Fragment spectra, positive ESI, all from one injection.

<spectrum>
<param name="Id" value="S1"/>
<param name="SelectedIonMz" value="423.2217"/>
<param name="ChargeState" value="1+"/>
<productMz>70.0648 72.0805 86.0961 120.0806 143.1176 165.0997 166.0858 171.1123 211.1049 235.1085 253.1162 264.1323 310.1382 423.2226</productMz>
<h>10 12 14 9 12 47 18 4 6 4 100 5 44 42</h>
<ann>"C4H8N+" "C4H10N+" "C5H12N+" "C8H10N+" "C7H15N2O+" "C7H14N2NaO+" "C9H12NO2+" "C8H15N2O2+" "C8H16N2NaO3+" "" "C10H18N2NaO4+ (C8H14N2O2 lost)" "C11H19N3NaO3+ (C7H13NO3 lost)" "" "C18H32N4NaO6+ precursor"</ann>
</spectrum>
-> C18H32N4NaO6+; most likely C18H32N4O6 as [M+Na]+. No structure assigned. (p = 0.98). Retention time: 3.6 min.

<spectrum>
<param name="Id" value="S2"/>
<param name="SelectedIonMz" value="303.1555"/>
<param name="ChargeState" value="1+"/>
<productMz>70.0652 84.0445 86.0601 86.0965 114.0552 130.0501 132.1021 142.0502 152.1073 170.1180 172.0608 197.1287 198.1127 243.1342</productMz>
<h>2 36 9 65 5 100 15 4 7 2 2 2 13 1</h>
<ann>"" "C4H6NO+" "C4H8NO+" "C5H12N+" "C5H8NO2+ (C8H15NO4 lost)" "C5H8NO3+ (C8H15NO3 lost)" "C6H14NO2+ (C7H9NO4 lost)" "" "C9H14NO+ (C4H9NO5 lost)" "" "" "" "C10H16NO3+ (C3H7NO3 lost)" ""</ann>
</spectrum>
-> C13H23N2O6+; most likely C13H22N2O6 as [M+H]+. No structure assigned. Class: Carboxylic acids and derivatives. (p = 1.00). Retention time: 3.6 min.
Possible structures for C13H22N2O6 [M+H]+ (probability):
- CC(=O)NC(CCC(=O)NC(CC(C)C)C(=O)O)C(=O)O (in silico): 0.19
- something else: 0.81

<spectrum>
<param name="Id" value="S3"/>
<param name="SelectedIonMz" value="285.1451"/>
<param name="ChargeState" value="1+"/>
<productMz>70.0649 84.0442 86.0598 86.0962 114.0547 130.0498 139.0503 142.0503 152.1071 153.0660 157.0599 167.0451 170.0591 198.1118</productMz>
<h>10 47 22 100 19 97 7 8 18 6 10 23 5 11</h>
<ann>"C4H8N+" "C4H6NO+" "C4H8NO+ (C9H13NO4 lost)" "C5H12N+ (C8H9NO5 lost)" "C5H8NO2+ (C8H13NO3 lost)" "C5H8NO3+ (C8H13NO2 lost)" "C6H7N2O2+ (C7H14O3 lost)" "C6H8NO3+ (C7H13NO2 lost)" "C9H14NO+ (C4H7NO4 lost)" "C7H9N2O2+ (C6H12O3 lost)" "C6H9N2O3+ (C7H12O2 lost)" "C7H7N2O3+ (C6H14O2 lost)" "C11H8NO+ (C2H13NO4 lost)" "C10H16NO3+ (C3H5NO2 lost)"</ann>
</spectrum>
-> The ion is C13H21N2O5+. Class: Carboxylic acids and derivatives. (p = 0.93). Retention time: 3.7 min.
Possible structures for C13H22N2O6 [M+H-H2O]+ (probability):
- CC(=O)NC(CCC(=O)NC(CC(C)C)C(=O)O)C(=O)O (in silico): 0.16
- something else: 0.84

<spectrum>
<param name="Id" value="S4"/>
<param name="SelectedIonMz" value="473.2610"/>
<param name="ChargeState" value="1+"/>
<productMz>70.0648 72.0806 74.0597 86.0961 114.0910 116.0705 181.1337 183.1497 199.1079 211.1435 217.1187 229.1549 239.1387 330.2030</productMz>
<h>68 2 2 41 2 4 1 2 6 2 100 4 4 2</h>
<ann>"C4H8N+" "" "" "C5H12N+" "" "" "" "" "C9H15N2O3+" "" "C9H17N2O4+" "" "" ""</ann>
</spectrum>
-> The ion is C21H37N4O8+. Class: Polypeptides. (p = 0.99). Retention time: 3.7 min.

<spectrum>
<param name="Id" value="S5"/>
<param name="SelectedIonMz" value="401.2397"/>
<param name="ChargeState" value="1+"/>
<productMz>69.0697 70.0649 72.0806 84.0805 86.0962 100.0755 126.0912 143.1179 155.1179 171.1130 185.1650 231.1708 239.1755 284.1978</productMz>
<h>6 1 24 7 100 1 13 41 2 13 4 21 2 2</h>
<ann>"C5H9+" "" "C4H10N+" "C5H10N+" "C5H12N+" "" "C7H12NO+" "C7H15N2O+" "" "C8H15N2O2+" "" "C11H23N2O3+ (C7H10N2O3 lost)" "" ""</ann>
</spectrum>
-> C18H33N4O6+; most likely C18H32N4O6 as [M+H]+. No structure assigned. (p = 0.97). Retention time: 3.7 min.

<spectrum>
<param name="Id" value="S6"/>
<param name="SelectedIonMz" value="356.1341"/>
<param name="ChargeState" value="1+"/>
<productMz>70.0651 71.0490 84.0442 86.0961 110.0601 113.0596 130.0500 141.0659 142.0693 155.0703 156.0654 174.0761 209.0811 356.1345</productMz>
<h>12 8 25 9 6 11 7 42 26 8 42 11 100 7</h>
<ann>"C4H8N+" "C4H7O+" "C4H6NO+" "C5H12N+" "C6H8NO+" "C6H9O2+" "C5H8NO3+" "" "" "C8H11O3+" "C7H10NO3+" "C7H12NO4+ (C9H10O4 lost)" "C11H13O4+ (C5H9NO4 lost)" "C16H22NO8+ precursor"</ann>
</spectrum>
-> C16H22NO8+; most likely C16H21NO8 as [M+H]+. No structure assigned. Class: Carboxylic acids and derivatives. (p = 0.94). Retention time: 3.8 min.

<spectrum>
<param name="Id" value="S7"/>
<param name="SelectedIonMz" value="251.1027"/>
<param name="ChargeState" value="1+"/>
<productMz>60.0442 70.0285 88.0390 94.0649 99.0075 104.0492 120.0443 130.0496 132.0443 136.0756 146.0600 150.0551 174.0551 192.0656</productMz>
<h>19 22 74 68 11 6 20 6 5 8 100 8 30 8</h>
<ann>"C2H6NO+ (C10H9NO3 lost)" "C3H4NO+ (C9H11NO3 lost)" "C3H6NO2+ (C9H9NO2 lost)" "C6H8N+ (C6H7NO4 lost)" "C4H3O3+ (C8H12N2O lost)" "C7H6N+ (C5H9NO4 lost)" "C7H6NO+ (C5H9NO3 lost)" "C5H8NO3+ (C7H7NO lost)" "C8H6NO+ (C4H9NO3 lost)" "C8H10NO+ (C4H5NO3 lost)" "C9H8NO+ (C3H7NO3 lost)" "C8H8NO2+ (C4H7NO2 lost)" "C10H8NO2+ (C2H7NO2 lost)" "C10H10NO3+ (C2H5NO lost)"</ann>
</spectrum>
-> [M+H]+ of C12H14N2O4; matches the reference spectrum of CC(=O)NC(CC(=O)c1ccccc1N)C(=O)O. Retention time: 3.9 min.

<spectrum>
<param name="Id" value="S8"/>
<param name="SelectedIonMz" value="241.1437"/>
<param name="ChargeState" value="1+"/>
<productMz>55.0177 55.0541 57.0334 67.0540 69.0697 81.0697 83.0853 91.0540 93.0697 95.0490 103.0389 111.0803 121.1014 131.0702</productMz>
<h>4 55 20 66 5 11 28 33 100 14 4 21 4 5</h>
<ann>"C3H3O+ (C10H18O3 lost)" "C4H7+ (C9H14O4 lost)" "C3H5O+ (C10H16O3 lost)" "C5H7+ (C8H14O4 lost)" "C5H9+ (C8H12O4 lost)" "C6H9+ (C7H12O4 lost)" "C6H11+ (C7H10O4 lost)" "C7H7+ (C6H14O4 lost)" "C7H9+ (C6H12O4 lost)" "C6H7O+ (C7H14O3 lost)" "C4H7O3+ (C9H14O lost)" "C7H11O+ (C6H10O3 lost)" "" "C6H11O3+ (C7H10O lost)"</ann>
</spectrum>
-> C13H21O4+; most likely C13H20O4 as [M+H]+. No structure assigned. (p = 0.96). Retention time: 3.9 min.

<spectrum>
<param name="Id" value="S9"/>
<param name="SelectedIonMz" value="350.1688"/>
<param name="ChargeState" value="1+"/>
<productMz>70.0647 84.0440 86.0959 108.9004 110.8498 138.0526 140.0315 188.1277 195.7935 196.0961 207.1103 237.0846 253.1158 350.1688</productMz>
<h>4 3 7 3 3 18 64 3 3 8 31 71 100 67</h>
<ann>"C4H8N+" "" "C5H12N+" "" "" "C5H9NNaO2+" "C4H7NNaO3+" "" "" "C10H14NO3+ (C5H11N2NaO2 lost)" "C9H16N2NaO2+ (C6H9NO3 lost)" "C9H14N2NaO4+ (C6H11NO lost)" "C10H18N2NaO4+ (C5H7NO lost)" "C15H25N3NaO5+ precursor"</ann>
</spectrum>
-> C15H25N3NaO5+; most likely C15H25N3O5 as [M+Na]+. No structure assigned. (p = 0.98). Retention time: 3.9 min.

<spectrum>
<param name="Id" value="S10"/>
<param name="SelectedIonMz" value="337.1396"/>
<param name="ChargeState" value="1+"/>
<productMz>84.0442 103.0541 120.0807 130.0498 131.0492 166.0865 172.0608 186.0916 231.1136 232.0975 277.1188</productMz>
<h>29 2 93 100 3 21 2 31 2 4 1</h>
<ann>"C4H6NO+" "" "C8H10N+" "C5H8NO3+" "" "C9H12NO2+ (C7H9NO4 lost)" "" "C12H12NO+ (C4H9NO5 lost)" "" "" ""</ann>
</spectrum>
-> C16H21N2O6+; most likely C16H20N2O6 as [M+H]+. No structure assigned. Class: Carboxylic acids and derivatives. (p = 1.00). Retention time: 3.9 min.
Possible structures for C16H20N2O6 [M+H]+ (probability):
- CC(=O)NC(CCC(=O)NC(Cc1ccccc1)C(=O)O)C(=O)O (in silico): 0.19
- something else: 0.81

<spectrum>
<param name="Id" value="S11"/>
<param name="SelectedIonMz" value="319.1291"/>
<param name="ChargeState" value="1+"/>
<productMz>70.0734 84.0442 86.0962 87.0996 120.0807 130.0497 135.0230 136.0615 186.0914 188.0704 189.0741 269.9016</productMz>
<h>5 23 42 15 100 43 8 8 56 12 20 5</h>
<ann>"" "C4H6NO+" "C5H12N+" "" "C8H10N+ (C8H9NO5 lost)" "C5H8NO3+ (C11H11NO2 lost)" "" "" "C12H12NO+ (C4H7NO4 lost)" "C11H10NO2+ (C5H9NO3 lost)" "" ""</ann>
</spectrum>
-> The ion is C16H19N2O5+. Class: Carboxylic acids and derivatives. (p = 0.93). Retention time: 3.9 min.
Possible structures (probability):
- CC(=O)NC(CCC(=O)NC(Cc1ccccc1)C(=O)O)C(=O)O as [M+H-H2O]+ (in silico): 0.13
- CC(=O)NC(Cc1ccccc1)C(=O)NC(CCC(=O)O)C(=O)O as [M+H-H2O]+: 0.07
- CC(=O)NC(Cc1ccccc1)C(=O)N1C(=O)CCC1C(=O)O as [M+H]+ (in silico): 0.04
- something else: 0.76

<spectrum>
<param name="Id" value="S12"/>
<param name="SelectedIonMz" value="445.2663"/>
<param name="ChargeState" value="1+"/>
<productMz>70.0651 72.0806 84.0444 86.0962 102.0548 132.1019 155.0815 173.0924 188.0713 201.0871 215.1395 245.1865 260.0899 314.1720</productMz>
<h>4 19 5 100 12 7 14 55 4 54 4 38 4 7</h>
<ann>"C4H8N+" "C4H10N+" "C4H6NO+" "C5H12N+" "C4H8NO2+" "C6H14NO2+" "C7H11N2O2+" "C7H13N2O3+" "" "C8H13N2O4+" "C10H19N2O3+" "C12H25N2O3+" "" ""</ann>
</spectrum>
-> C20H37N4O7+; most likely C20H36N4O7 as [M+H]+. No structure assigned. Class: Polypeptides. (p = 0.98). Retention time: 4.1 min.

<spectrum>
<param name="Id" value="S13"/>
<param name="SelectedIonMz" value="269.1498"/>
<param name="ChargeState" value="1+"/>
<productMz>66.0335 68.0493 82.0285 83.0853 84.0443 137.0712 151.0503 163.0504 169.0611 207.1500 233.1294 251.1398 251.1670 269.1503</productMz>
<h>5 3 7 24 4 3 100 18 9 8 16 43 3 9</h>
<ann>"C4H4N+" "" "C4H4NO+ (C9H17NO3 lost)" "C6H11+ (C7H10N2O4 lost)" "" "" "C7H7N2O2+ (C6H14O2 lost)" "" "C7H9N2O3+ (C6H12O lost)" "C12H19N2O+ (CH2O3 lost)" "" "C13H19N2O3+ (H2O lost)" "" "C13H21N2O4+ precursor"</ann>
</spectrum>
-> C13H21N2O4+; most likely C13H20N2O4 as [M+H]+. No structure assigned. (p = 0.97). Retention time: 4.3 min.

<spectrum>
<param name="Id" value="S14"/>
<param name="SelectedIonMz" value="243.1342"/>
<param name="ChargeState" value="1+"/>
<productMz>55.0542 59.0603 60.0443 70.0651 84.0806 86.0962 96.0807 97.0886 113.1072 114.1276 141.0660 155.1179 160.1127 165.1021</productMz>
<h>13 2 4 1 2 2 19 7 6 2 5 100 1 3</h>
<ann>"C4H7+ (C7H12N2O4 lost)" "" "" "" "" "" "C6H10N+ (C5H9NO4 lost)" "" "C6H13N2+ (C5H6O4 lost)" "" "C6H9N2O2+ (C5H10O2 lost)" "C8H15N2O+ (C3H4O3 lost)" "" ""</ann>
</spectrum>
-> The ion is C11H19N2O4+. Class: Carboxylic acids and derivatives. (p = 0.99). Retention time: 4.3 min.

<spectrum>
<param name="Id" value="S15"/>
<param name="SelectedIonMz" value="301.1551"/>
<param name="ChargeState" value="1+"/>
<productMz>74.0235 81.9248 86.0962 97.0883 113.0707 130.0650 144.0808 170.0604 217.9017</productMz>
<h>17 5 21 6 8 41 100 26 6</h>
<ann>"C2H4NO2+" "" "C5H12N+" "" "C5H9N2O+ (C12H12O2 lost)" "C9H8N+ (C8H13NO3 lost)" "C10H10N+ (C7H11NO3 lost)" "C11H8NO+ (C6H13NO2 lost)" ""</ann>
</spectrum>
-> The ion is C17H21N2O3+. (p = 0.99). Retention time: 4.4 min.

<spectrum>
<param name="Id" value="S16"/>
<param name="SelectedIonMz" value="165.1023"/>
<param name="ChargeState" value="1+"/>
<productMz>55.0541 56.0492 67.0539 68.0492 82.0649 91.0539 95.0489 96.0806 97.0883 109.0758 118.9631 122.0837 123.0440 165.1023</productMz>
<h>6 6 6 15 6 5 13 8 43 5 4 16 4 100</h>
<ann>"C4H7+ (C5H6N2O lost)" "C3H6N+ (C6H7NO lost)" "C5H7+ (C4H6N2O lost)" "C4H6N+ (C5H7NO lost)" "C5H8N+ (C4H5NO lost)" "C7H7+ (C2H6N2O lost)" "C6H7O+ (C3H6N2 lost)" "C6H10N+ (C3H3NO lost)" "" "C6H9N2+ (C3H4O lost)" "" "C7H10N2+•" "" "C9H13N2O+ precursor"</ann>
</spectrum>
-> The ion is C9H13N2O+. (p = 0.94). Retention time: 4.4 min.

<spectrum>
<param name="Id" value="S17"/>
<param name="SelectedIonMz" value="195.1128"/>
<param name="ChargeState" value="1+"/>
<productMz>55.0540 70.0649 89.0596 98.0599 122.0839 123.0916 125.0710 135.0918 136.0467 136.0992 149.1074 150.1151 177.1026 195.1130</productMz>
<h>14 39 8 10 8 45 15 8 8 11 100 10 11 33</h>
<ann>"C4H7+ (C6H8N2O2 lost)" "C4H8N+ (C6H7NO2 lost)" "" "C5H8NO+ (C5H7NO lost)" "" "C7H11N2+ (C3H4O2 lost)" "C6H9N2O+ (C4H6O lost)" "C8H11N2+ (C2H4O2 lost)" "" "C8H12N2+•" "C9H13N2+ (CH2O2 lost)" "C9H14N2+•" "C10H13N2O+ (H2O lost)" "C10H15N2O2+ precursor"</ann>
</spectrum>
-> The ion is C10H15N2O2+. Possibly formed in the source. (p = 0.99). Retention time: 4.4 min.

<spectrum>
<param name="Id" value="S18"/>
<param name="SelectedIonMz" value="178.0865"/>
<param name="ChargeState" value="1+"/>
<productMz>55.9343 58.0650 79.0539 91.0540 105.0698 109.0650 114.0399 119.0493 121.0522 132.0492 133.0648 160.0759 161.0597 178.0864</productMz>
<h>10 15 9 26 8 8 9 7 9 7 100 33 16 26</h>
<ann>"" "C3H8N+ (C7H4O2 lost)" "C6H7+ (C4H5NO2 lost)" "C7H7+ (C3H5NO2 lost)" "C8H9+ (C2H3NO2 lost)" "C7H9O+ (C3H3NO lost)" "" "C8H7O+ (C2H5NO lost)" "" "" "C9H9O+ (CH3NO lost)" "C10H10NO+ (H2O lost)" "C10H9O2+ (NH3 lost)" "C10H12NO2+ precursor"</ann>
</spectrum>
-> The ion is C10H12NO2+. (p = 1.00). Retention time: 4.4 min.

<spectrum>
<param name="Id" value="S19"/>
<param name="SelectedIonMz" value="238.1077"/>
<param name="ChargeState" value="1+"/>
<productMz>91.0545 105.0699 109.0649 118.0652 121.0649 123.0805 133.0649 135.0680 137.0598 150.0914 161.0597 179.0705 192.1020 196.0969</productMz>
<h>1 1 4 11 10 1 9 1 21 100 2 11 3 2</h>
<ann>"" "" "" "C8H8N+ (C4H8O4 lost)" "C8H9O+ (C4H7NO3 lost)" "" "C9H9O+ (C3H7NO3 lost)" "" "C8H9O2+ (C4H7NO2 lost)" "C9H12NO+ (C3H4O3 lost)" "" "C10H11O3+ (C2H5NO lost)" "" ""</ann>
</spectrum>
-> C12H16NO4+; most likely C12H15NO4 as [M+H]+. No structure assigned. Class: Carboxylic acids and derivatives. (p = 0.99). Retention time: 4.4 min.
Possible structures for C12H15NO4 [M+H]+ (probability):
- N-Acetyl-O-methyltyrosine, COc1ccc(CC(NC(C)=O)C(=O)O)cc1: 0.30
- something else: 0.70

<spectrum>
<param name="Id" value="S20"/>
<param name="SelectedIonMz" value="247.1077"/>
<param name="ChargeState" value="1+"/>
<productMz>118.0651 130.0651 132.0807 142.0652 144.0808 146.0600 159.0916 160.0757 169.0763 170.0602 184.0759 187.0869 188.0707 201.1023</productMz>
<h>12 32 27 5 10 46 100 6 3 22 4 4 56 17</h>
<ann>"C8H8N+ (C5H7NO3 lost)" "C9H8N+ indolylmethyl (quinolinium)" "C9H10N+ (C4H5NO3 lost)" "C10H8N+ (C3H7NO3 lost)" "C10H10N+ (C3H5NO3 lost)" "C9H8NO+ (C4H7NO2 lost)" "C10H11N2+ tryptophan immonium" "C10H10NO+ (C3H5NO2 lost)" "C11H9N2+ (C2H6O3 lost)" "C11H8NO+ (C2H7NO2 lost)" "C12H10NO+ (CH5NO2 lost)" "C11H11N2O+ (C2H4O2 lost)" "C11H10NO2+ (C2H5NO lost)" "C12H13N2O+ (CH2O2 lost)"</ann>
</spectrum>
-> [M+H]+, C13H14N2O3, CC(=O)NC(Cc1c[nH]c2ccccc12)C(=O)O, N-Acetyltryptophan [level 2]. Class: Organic acids and derivatives > Carboxylic acids and derivatives. Retention time: 4.5 min.

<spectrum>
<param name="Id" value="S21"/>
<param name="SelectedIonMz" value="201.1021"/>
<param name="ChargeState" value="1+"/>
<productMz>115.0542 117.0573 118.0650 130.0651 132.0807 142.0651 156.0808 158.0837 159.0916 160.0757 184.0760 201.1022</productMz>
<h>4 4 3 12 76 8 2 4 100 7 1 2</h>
<ann>"" "" "" "C9H8N+ (C3H5NO lost)" "C9H10N+ (C3H3NO lost)" "C10H8N+ (C2H5NO lost)" "" "" "C10H11N2+ (C2H2O lost)" "C10H10NO+ (C2H3N lost)" "" "C12H13N2O+ precursor"</ann>
</spectrum>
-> The ion is C12H13N2O+. (p = 0.99). Retention time: 4.5 min.

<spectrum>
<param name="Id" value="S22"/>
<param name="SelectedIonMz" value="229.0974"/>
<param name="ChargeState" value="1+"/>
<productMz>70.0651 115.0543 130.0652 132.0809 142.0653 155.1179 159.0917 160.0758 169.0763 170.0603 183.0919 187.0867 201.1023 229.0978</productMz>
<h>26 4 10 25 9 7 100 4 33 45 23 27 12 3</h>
<ann>"C4H8N+ (C9H5NO2 lost)" "C9H7+ (C4H6N2O2 lost)" "C9H8N+ (C4H5NO2 lost)" "C9H10N+ (C4H3NO2 lost)" "C10H8N+ (C3H5NO2 lost)" "" "C10H11N2+ (C3H2O2 lost)" "C10H10NO+ (C3H3NO lost)" "C11H9N2+ (C2H4O2 lost)" "C11H8NO+ (C2H5NO lost)" "C12H11N2+ (CH2O2 lost)" "C11H11N2O+ (C2H2O lost)" "C12H13N2O+ (CO lost)" "C13H13N2O2+ precursor"</ann>
</spectrum>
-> The ion is C13H13N2O2+. Class: Carboxylic acids and derivatives. (p = 1.00). Retention time: 4.5 min.
Possible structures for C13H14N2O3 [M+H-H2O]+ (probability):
- N-Acetyltryptophan, CC(=O)NC(Cc1c[nH]c2ccccc12)C(=O)O: 0.30
- CC(=O)C(=O)NCCc1c[nH]c2ccc(O)cc12 (in silico): 0.03
- something else: 0.67

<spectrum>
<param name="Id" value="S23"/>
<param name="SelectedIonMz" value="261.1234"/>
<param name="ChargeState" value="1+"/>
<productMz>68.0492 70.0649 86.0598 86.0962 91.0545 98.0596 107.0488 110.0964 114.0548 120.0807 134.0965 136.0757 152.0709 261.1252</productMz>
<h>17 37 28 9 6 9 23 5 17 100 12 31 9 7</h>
<ann>"C4H6N+ (C10H11NO3 lost)" "C4H8N+ (C10H9NO3 lost)" "C4H8NO+ (C10H9NO2 lost)" "C5H12N+ (C9H5NO3 lost)" "C7H7+ (C7H10N2O3 lost)" "C5H8NO+ (C9H9NO2 lost)" "C7H7O+ (C7H10N2O2 lost)" "C7H12N+ (C7H5NO3 lost)" "C5H8NO2+ (C9H9NO lost)" "C8H10N+ (C6H7NO3 lost)" "C9H12N+ (C5H5NO3 lost)" "C8H10NO+ (C6H7NO2 lost)" "C8H10NO2+ (C6H7NO lost)" "C14H17N2O3+ precursor"</ann>
</spectrum>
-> The ion is C14H17N2O3+. Class: Carboxylic acids and derivatives. (p = 1.00). Retention time: 4.6 min.

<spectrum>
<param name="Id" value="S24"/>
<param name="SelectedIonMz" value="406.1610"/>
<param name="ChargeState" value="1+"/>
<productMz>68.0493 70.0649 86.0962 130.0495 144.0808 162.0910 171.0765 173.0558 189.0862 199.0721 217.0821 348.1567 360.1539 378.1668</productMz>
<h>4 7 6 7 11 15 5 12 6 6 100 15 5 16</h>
<ann>"" "C4H8N+" "C5H12N+" "C5H8NO3+" "C10H10N+" "C10H12NO+" "C7H11N2O3+" "C6H9N2O4+" "C7H13N2O4+" "C8H11N2O4+" "C8H13N2O5+ (C11H11NO2 lost)" "" "C18H22N3O5+ (CH2O2 lost)" "C18H24N3O6+ (CO lost)"</ann>
</spectrum>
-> The ion is C19H24N3O7+. Class: Carboxylic acids and derivatives. (p = 0.99). Retention time: 4.7 min.

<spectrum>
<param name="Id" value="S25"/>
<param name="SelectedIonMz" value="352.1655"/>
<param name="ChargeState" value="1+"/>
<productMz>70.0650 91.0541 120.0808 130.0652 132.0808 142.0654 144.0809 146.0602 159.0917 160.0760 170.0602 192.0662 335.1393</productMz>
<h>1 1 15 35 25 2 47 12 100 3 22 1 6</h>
<ann>"" "" "C8H10N+ phenylalanine immonium" "C9H8N+ indolylmethyl (quinolinium)" "C9H10N+" "C10H8N+" "C10H10N+" "C9H8NO+" "C10H11N2+ tryptophan immonium" "C10H10NO+ (C10H12N2O2 lost)" "C11H8NO+ (C9H14N2O2 lost)" "C10H10NO3+ (C10H12N2 lost)" "C20H19N2O3+ (NH3 lost)"</ann>
</spectrum>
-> Trp-Phe, C20H21N3O3, [M+H]+, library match (level 2). SMILES c1ccc(CC(NC(=O)C(N)Cc2c[nH]c3ccccc23)C(=O)O)cc1. (Organic acids and derivatives / Carboxylic acids and derivatives). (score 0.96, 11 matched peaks). Retention time: 4.7 min.

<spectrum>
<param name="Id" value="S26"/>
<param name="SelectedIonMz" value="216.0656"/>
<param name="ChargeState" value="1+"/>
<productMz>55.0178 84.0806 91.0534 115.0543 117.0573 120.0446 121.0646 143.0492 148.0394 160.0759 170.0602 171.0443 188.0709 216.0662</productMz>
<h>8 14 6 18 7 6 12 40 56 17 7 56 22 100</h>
<ann>"C3H3O+ (C9H7NO2 lost)" "" "C7H7+ (C5H3NO3 lost)" "C9H7+ (C3H3NO3 lost)" "C8H7N+•" "C7H6NO+ (C5H4O2 lost)" "" "C10H7O+ (C2H3NO2 lost)" "C8H6NO2+ (C4H4O lost)" "C10H10NO+ (C2O2 lost)" "C11H8NO+ (CH2O2 lost)" "C11H7O2+ (CH3NO lost)" "C11H10NO2+ (CO lost)" "C12H10NO3+ precursor"</ann>
</spectrum>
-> C12H10NO3+; most likely C12H9NO3 as [M+H]+. No structure assigned. (p = 0.86). Retention time: 4.9 min.

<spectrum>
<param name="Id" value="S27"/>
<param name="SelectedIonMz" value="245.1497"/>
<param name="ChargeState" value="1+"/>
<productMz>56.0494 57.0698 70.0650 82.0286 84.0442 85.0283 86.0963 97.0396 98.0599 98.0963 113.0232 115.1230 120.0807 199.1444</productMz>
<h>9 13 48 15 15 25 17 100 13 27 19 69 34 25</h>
<ann>"C3H6N+ (C8H15NO4 lost)" "C4H9+ (C7H12N2O4 lost)" "C4H8N+ (C7H13NO4 lost)" "C4H4NO+ (C7H17NO3 lost)" "C4H6NO+ (C7H15NO3 lost)" "C4H5O2+ (C7H16N2O2 lost)" "C5H12N+ (C6H9NO4 lost)" "C4H5N2O+ (C7H16O3 lost)" "C5H8NO+ (C6H13NO3 lost)" "C6H12N+ (C5H9NO4 lost)" "C5H5O3+ (C6H16N2O lost)" "C6H15N2+ (C5H6O4 lost)" "C8H10N+ (C3H11NO4 lost)" "C10H19N2O2+ (CH2O2 lost)"</ann>
</spectrum>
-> The ion is C11H21N2O4+. (p = 0.98). Retention time: 5.0 min.
Possible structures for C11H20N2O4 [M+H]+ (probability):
- CCCCCCN=NC(CCC(=O)O)C(=O)O (in silico): 0.12
- something else: 0.88

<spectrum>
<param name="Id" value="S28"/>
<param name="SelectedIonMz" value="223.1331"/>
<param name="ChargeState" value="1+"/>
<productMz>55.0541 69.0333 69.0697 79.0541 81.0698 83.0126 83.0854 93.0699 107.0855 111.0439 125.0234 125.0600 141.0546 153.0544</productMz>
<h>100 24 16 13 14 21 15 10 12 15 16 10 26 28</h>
<ann>"C4H7+ (C9H12O3 lost)" "C4H5O+ (C9H14O2 lost)" "C5H9+ (C8H10O3 lost)" "C6H7+ (C7H12O3 lost)" "C6H9+ (C7H10O3 lost)" "C4H3O2+ (C9H16O lost)" "C6H11+ (C7H8O3 lost)" "C7H9+ (C6H10O3 lost)" "C8H11+ (C5H8O3 lost)" "C6H7O2+ (C7H12O lost)" "C6H5O3+ (C7H14 lost)" "C7H9O2+ (C6H10O lost)" "C7H9O3+ (C6H10 lost)" "C8H9O3+ (C5H10 lost)"</ann>
</spectrum>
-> The ion is C13H19O3+. (p = 1.00). Retention time: 5.1 min.

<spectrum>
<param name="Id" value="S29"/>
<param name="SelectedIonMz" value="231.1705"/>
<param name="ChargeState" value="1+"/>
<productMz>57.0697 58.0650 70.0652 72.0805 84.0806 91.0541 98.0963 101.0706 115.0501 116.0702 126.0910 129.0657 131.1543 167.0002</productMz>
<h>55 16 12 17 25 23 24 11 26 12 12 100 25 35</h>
<ann>"C4H9+ (C7H14N2O3 lost)" "C3H8N+ (C8H15NO3 lost)" "C4H8N+ (C7H15NO3 lost)" "C4H10N+ (C7H13NO3 lost)" "C5H10N+ (C6H13NO3 lost)" "C7H7+ (C4H16N2O3 lost)" "C6H12N+ (C5H11NO3 lost)" "C4H9N2O+ (C7H14O2 lost)" "C4H7N2O2+ (C7H16O lost)" "C5H10NO2+ (C6H13NO lost)" "C7H12NO+ (C4H11NO2 lost)" "C5H9N2O2+ (C6H14O lost)" "C7H19N2+ (C4H4O3 lost)" ""</ann>
</spectrum>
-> The ion is C11H23N2O3+. (p = 0.94). Retention time: 5.1 min.

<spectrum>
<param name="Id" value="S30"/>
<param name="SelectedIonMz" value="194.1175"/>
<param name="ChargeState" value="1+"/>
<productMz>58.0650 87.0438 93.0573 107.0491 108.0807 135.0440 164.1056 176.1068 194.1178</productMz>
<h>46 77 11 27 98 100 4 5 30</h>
<ann>"C3H8N+ (C8H8O2 lost)" "C4H7O2+ (C7H9N lost)" "C6H7N+•" "C7H7O+ (C4H9NO lost)" "C7H10N+ (C4H6O2 lost)" "C8H7O2+ (C3H9N lost)" "" "C11H14NO+ (H2O lost)" "C11H16NO2+ precursor"</ann>
</spectrum>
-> The ion is C11H16NO2+. (p = 0.99). Retention time: 5.3 min.

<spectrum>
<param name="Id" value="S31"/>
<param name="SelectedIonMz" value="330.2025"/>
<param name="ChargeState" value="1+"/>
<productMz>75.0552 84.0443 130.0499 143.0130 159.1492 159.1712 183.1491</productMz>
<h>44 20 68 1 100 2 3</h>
<ann>"C2H7N2O+" "C4H6NO+" "C5H8NO3+" "" "C8H19N2O+ (C7H9NO4 lost)" "" ""</ann>
</spectrum>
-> C15H28N3O5+; most likely C15H27N3O5 as [M+H]+. No structure assigned. Class: Carboxylic acids and derivatives. (p = 0.97). Retention time: 5.4 min.

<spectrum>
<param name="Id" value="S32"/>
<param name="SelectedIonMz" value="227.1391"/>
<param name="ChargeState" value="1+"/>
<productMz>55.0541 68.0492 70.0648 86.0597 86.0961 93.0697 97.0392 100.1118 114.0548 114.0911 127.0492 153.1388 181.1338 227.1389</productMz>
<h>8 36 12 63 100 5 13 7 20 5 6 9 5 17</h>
<ann>"" "C4H6N+ (C7H13NO3 lost)" "C4H8N+ (C7H11NO3 lost)" "C4H8NO+ (C7H11NO2 lost)" "C5H12N+ (C6H7NO3 lost)" "C7H9+ (C4H10N2O3 lost)" "" "" "C5H8NO2+ (C6H11NO lost)" "C6H12NO+ (C5H7NO2 lost)" "" "C9H17N2+ (C2H2O3 lost)" "C10H17N2O+ (CH2O2 lost)" "C11H19N2O3+ precursor"</ann>
</spectrum>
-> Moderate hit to cyclo(L-Leu-L-4-Hyp), C(C)(C)CC1NC(=O)C2CC(O)CN2C1=O; C11H18N2O3 as [M+H]+. The formula is firmer than the structure. Compound class: Organic acids and derivatives > Carboxylic acids and derivatives. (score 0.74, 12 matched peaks). Retention time: 5.6 min.

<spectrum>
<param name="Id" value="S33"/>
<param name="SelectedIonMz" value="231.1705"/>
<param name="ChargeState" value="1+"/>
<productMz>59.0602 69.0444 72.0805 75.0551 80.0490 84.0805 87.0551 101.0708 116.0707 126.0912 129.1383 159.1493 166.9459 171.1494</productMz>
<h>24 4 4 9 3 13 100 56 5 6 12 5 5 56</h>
<ann>"C2H7N2+ (C9H16O3 lost)" "C3H5N2+ (C8H18O3 lost)" "C4H10N+ (C7H13NO3 lost)" "C2H7N2O+ (C9H16O2 lost)" "" "C5H10N+ (C6H13NO3 lost)" "C3H7N2O+ (C8H16O2 lost)" "C4H9N2O+ (C7H14O2 lost)" "C5H10NO2+ (C6H13NO lost)" "C7H12NO+ (C4H11NO2 lost)" "C7H17N2+ (C4H6O3 lost)" "C8H19N2O+ (C3H4O2 lost)" "" "C9H19N2O+ (C2H4O2 lost)"</ann>
</spectrum>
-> C11H23N2O3+; most likely C11H22N2O3 as [M+H]+. No structure assigned. Class: Carboxylic acids and derivatives. (p = 0.99). Retention time: 5.8 min.

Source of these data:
Organism: Amycolatopsis japonicum
Mass spectrometer: Orbitrap ID-X
Preparation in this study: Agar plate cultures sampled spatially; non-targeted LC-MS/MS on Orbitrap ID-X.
Setting: agar plate
Study: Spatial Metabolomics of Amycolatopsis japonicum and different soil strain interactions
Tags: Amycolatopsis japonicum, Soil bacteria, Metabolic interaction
